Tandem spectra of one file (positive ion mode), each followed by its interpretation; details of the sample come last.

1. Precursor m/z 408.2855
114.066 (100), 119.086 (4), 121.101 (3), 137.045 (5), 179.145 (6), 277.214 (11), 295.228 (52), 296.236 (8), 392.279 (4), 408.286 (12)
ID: C22H38N3O4+ fits the precursor and fragments; [M+H]+ of C22H37N3O4. Structure not assigned. Elutes at 297 s.

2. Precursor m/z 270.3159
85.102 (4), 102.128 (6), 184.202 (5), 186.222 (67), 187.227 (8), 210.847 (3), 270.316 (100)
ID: The ion is C18H40N+. Elutes at 359 s.

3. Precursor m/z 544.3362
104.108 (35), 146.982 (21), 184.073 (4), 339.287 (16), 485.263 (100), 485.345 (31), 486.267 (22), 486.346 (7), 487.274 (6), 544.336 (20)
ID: Likely formula C26H52NO7P ([M+Na]+, ion C26H52NNaO7P+). Class: Glycerophospholipids. Elutes at 400 s.

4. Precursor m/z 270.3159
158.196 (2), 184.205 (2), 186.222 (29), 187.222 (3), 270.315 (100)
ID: The ion is C18H40N+. Elutes at 727 s.

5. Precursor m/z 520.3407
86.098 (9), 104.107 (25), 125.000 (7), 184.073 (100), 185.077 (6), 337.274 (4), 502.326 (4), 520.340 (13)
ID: Level 3: LPC 18:2 | C26H50NO7P | [M+H]+. Double-bond position and branching are not determined. Elutes at 379 s.

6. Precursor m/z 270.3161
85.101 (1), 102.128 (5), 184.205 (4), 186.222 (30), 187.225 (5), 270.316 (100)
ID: Fragments: 186.222 C12H28N+, 184.205 C12H26N+, 102.128 C6H16N+. The ion is C18H40N+. Elutes at 371 s.

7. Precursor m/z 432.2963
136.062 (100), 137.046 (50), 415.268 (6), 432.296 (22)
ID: Likely formula C23H37N5O3 ([M+H]+, ion C23H38N5O3+). Class: Imidazopyrimidines. Elutes at 329 s.
Candidates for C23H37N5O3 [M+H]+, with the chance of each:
  O=C(O)CCCCCCCCCCCCCCCCC(=O)Nc1ncnc2nc[nH]c12 (in silico) 0.13
  9-(6-aminopurin-9-yl)-8-oxooctadecanoic acid, CCCCCCCCCC(C(=O)CCCCCCC(=O)O)n1cnc2c(N)ncnc21 0.05
  10-(6-aminopurin-9-yl)-8-oxooctadecanoic acid, CCCCCCCCC(CC(=O)CCCCCCC(=O)O)n1cnc2c(N)ncnc21 0.03
  none of these 0.79

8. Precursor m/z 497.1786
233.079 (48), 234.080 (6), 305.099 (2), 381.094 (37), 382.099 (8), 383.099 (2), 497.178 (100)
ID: Likely formula C25H30O9 ([M+Na]+, ion C25H30NaO9+). Class: Benzene and substituted derivatives. Elutes at 342 s.

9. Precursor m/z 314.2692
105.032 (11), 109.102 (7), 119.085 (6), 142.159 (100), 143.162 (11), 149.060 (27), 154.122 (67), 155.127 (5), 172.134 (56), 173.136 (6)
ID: Fragments: 172.134 C9H18NO2+, 154.122 C9H16NO+, 142.159 C9H20N+, 119.085 C9H11+, 109.102 C8H13+. The ion is C18H36NO3+. Elutes at 291 s.

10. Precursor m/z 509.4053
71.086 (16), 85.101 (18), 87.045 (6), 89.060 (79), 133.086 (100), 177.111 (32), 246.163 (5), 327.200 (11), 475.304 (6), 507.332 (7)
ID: Main product ions: 85.101 C6H13+, 71.086 C5H11+. Likely formula C27H56O8 ([M+H]+, ion C27H57O8+). Elutes at 443 s.
Candidates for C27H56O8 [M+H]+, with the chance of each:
  CCCCCCCCCCCCCOCCOCCOCCOCCOCCOCCOCCO 0.17
  CCCCCCCCCCCC(C)OCCOCCOCCOCCOCCOCCOCCO (in silico) 0.08
  CC(C)CCCCCCCCCCOCCOCCOCCOCCOCCOCCOCCO 0.04
  none of these 0.71

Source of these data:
Organism or sample type: Homo sapiens
Acquired on: maXis
Run details: clinical group: pregnant; treatment: after probiotic supplement; material: vaginal swab; method: C18 RP-UHPLC, positive, Bruker maXis Impact
Data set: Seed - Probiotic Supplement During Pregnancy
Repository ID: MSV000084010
